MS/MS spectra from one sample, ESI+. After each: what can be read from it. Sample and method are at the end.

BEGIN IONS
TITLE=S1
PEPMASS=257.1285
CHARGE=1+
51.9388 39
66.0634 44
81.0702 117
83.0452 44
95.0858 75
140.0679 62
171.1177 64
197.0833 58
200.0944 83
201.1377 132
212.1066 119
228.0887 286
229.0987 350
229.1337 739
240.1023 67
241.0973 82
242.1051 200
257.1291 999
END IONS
The ion is C15H17N2O2+. Estimated probability 1.00. RT = 4.3 min.
Peak assignments: 257.1291 precursor; 242.1051 C14H14N2O2+•; 241.0973 C14H13N2O2+ loss of CH4; 240.1023 C15H14NO2+ loss of NH3; 229.1337 C14H17N2O+ loss of CO; 228.0887 C13H12N2O2+•; 212.1066 C14H14NO+ loss of CH3NO; 200.0944 C12H12N2O+•; 171.1177 C13H15+ loss of C2H2N2O2; 95.0858 C7H11+; 81.0702 C6H9+

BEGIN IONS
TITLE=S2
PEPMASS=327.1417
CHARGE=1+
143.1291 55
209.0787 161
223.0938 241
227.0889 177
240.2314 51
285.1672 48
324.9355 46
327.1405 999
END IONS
C14H24NaO7+; most likely C14H24O7 as [M+Na]+. No structure assigned. Estimated probability 0.94. RT = 4.2 min.
Peak assignments: 327.1405 precursor; 227.0889 C9H16NaO5+; 223.0938 C10H16NaO4+; 209.0787 C9H14NaO4+

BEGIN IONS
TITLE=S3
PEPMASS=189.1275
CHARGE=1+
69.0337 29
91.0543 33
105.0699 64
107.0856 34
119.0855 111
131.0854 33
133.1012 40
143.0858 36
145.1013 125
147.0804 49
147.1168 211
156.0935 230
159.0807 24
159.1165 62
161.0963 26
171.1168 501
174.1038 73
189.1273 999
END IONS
The ion is C13H17O+. Estimated probability 1.00. RT = 4.2 min.
Peak assignments: 189.1273 precursor; 174.1038 C12H14O+•; 171.1168 C13H15+ loss of H2O; 161.0963 C11H13O+ loss of C2H4; 159.1165 C12H15+ loss of CH2O; 159.0807 C11H11O+ loss of C2H6; 156.0935 C12H12+•; 147.1168 C11H15+ loss of C2H2O; 147.0804 C10H11O+ loss of C3H6; 145.1013 C11H13+ loss of C2H4O; 143.0858 C11H11+ loss of C2H6O; 133.1012 C10H13+ loss of C3H4O; 131.0854 C10H11+ loss of C3H6O; 119.0855 C9H11+ loss of C4H6O; 107.0856 C8H11+ loss of C5H6O; 105.0699 C8H9+ loss of C5H8O; 91.0543 C7H7+ loss of C6H10O; 69.0337 C4H5O+

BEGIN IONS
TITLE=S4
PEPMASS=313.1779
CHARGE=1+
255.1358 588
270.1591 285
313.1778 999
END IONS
The ion is C18H26NaO3+. This ion alone may not settle the call. Estimated probability 0.94. RT = 4.2 min.
Peak assignments: 313.1778 precursor; 270.1591 C16H23NaO2+•; 255.1358 C15H20NaO2+ loss of C3H6O

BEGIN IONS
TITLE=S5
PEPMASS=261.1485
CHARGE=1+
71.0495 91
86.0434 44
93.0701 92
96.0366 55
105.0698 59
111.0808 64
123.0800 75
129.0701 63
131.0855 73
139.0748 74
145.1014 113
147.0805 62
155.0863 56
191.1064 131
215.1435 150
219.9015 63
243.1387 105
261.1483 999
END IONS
The ion is C16H21O3+. Estimated probability 0.99. RT = 4.3 min.
Peak assignments: 261.1483 precursor; 243.1387 C16H19O2+ loss of H2O; 215.1435 C15H19O+ loss of CH2O2; 191.1064 C12H15O2+ loss of C4H6O; 155.0863 C12H11+; 147.0805 C10H11O+; 145.1014 C11H13+; 139.0748 C8H11O2+; 131.0855 C10H11+; 129.0701 C10H9+; 123.0800 C8H11O+; 111.0808 C7H11O+; 105.0698 C8H9+; 93.0701 C7H9+; 71.0495 C4H7O+

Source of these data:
Source given for the study: environmental samples
Acquired on: Q Exactive
Preparation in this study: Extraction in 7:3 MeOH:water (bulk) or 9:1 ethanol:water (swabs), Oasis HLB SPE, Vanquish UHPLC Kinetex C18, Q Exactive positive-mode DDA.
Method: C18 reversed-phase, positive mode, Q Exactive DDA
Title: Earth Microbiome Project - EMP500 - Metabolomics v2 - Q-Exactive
